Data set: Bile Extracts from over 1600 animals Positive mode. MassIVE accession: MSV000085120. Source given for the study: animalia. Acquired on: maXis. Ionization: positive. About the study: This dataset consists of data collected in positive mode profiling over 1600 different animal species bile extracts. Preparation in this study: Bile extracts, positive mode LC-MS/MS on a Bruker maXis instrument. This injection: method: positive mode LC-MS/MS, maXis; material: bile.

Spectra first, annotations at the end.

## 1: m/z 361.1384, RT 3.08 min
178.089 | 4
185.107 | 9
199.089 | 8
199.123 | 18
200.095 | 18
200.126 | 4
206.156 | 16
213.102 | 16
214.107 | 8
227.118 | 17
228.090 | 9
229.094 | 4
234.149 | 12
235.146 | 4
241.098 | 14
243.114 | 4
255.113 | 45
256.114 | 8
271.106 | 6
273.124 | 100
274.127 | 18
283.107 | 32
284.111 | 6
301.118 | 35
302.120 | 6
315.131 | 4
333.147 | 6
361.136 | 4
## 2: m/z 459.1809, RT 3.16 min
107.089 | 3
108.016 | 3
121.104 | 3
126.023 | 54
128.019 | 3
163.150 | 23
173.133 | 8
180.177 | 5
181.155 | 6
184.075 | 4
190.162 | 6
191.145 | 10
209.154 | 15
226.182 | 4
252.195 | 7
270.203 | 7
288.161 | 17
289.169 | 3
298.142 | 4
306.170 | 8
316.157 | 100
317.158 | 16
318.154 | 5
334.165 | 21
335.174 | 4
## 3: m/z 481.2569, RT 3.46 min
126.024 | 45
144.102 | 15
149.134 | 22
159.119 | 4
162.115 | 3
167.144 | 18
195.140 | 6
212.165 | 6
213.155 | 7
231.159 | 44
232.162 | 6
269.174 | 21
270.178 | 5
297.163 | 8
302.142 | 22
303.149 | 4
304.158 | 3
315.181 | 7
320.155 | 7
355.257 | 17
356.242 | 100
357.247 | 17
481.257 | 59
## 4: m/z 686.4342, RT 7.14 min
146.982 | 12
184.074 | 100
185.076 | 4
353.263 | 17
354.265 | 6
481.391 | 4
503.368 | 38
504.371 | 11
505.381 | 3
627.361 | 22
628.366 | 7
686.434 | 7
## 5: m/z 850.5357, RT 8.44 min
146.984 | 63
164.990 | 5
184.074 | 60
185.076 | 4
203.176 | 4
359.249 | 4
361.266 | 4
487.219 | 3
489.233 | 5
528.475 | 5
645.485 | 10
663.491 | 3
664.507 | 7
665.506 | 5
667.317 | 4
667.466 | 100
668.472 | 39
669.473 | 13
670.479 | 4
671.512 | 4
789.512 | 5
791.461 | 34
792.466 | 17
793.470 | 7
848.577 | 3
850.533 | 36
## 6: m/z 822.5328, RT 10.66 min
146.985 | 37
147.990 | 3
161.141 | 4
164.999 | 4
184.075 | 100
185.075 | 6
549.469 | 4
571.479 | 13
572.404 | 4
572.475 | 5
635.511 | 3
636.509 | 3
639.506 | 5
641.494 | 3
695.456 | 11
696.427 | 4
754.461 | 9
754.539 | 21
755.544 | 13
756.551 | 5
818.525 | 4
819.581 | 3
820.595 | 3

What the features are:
1 (361.1384): Ion C18H21N2O6+, likely [M+H]+ of C18H20N2O6; structure open.
Peak formulas, by exact mass: 185.107 C12H13N2+; 199.123 C13H15N2+; 200.095 C12H12N2O+•; 213.102 C13H13N2O+; 214.107 C10H16NO4+; 227.118 C14H15N2O+; 241.098 C14H13N2O2+; 255.113 C15H15N2O2+; 271.106 C15H15N2O3+ loss of C3H6O3; 273.124 C15H17N2O3+ loss of C3H4O3; 283.107 C16H15N2O3+ loss of C2H6O3; 301.118 C16H17N2O4+ loss of C2H4O2; 361.136 C18H21N2O6+ precursor
2 (459.1809): Ion C17H35N2O8S2+, likely [M+H]+ of C17H34N2O8S2; structure open.
Candidates for C17H34N2O8S2 [M+H]+, with the chance of each: O=C(CCCCCCCCCCCC(=O)NCCS(=O)(=O)O)NCCS(=O)(=O)O (in silico), p=0.20; none of these, p=0.80
Peak formulas, by exact mass: 126.023 C5H6N2S+•; 173.133 C13H17+; 190.162 C10H24NS+; 209.154 C13H21O2+; 252.195 C15H26NO2+; 288.161 C14H26NO3S+; 316.157 C15H26NO4S+
3 (481.2569): Ion C21H41N2O8S+, likely [M+H]+ of C21H40N2O8S; structure open.
Candidates for C21H40N2O8S [M+H]+, with the chance of each: C[N+](C)(C)CC(CC(=O)[O-])OC(=O)CCCCCCCCCCC(=O)NCCS(=O)(=O)O (in silico), p=0.22; none of these, p=0.78
Peak formulas, by exact mass: 126.024 C5H6N2S+•; 144.102 C7H14NO2+; 212.165 C12H22NO2+; 231.159 C12H23O4+; 269.174 C15H25O4+; 297.163 C11H25N2O7+; 302.142 C14H24NO4S+; 315.181 C16H27O6+; 355.257 C19H35N2O4+; 356.242 C19H34NO5+; 481.257 C21H41N2O8S+ precursor
4 (686.4342): The ion is C34H66NNaO9P+. (p = 0.97).
Peak formulas, by exact mass: 146.982 C2H5NaO4P+; 353.263 C19H38NaO4+; 503.368 C29H52NaO5+; 627.361 C31H57NaO9P+ loss of C3H9N; 686.434 C34H66NNaO9P+ precursor
5 (850.5357): Ion C48H78NNaO8P+, likely [M+Na]+ of C48H78NO8P; structure open. (p = 0.92).
Peak formulas, by exact mass: 146.984 C4H4O4P+; 791.461 C45H69NaO8P+ loss of C3H9N; 850.533 C48H78NNaO8P+ precursor
6 (822.5328): Ion C45H77NO10P+, likely [M+H]+ of C45H76NO10P; structure open. Likely class: Glycerophospholipids.
Peak formulas, by exact mass: 572.475 C33H67NO4P+; 754.461 C40H69NO10P+ loss of C5H8
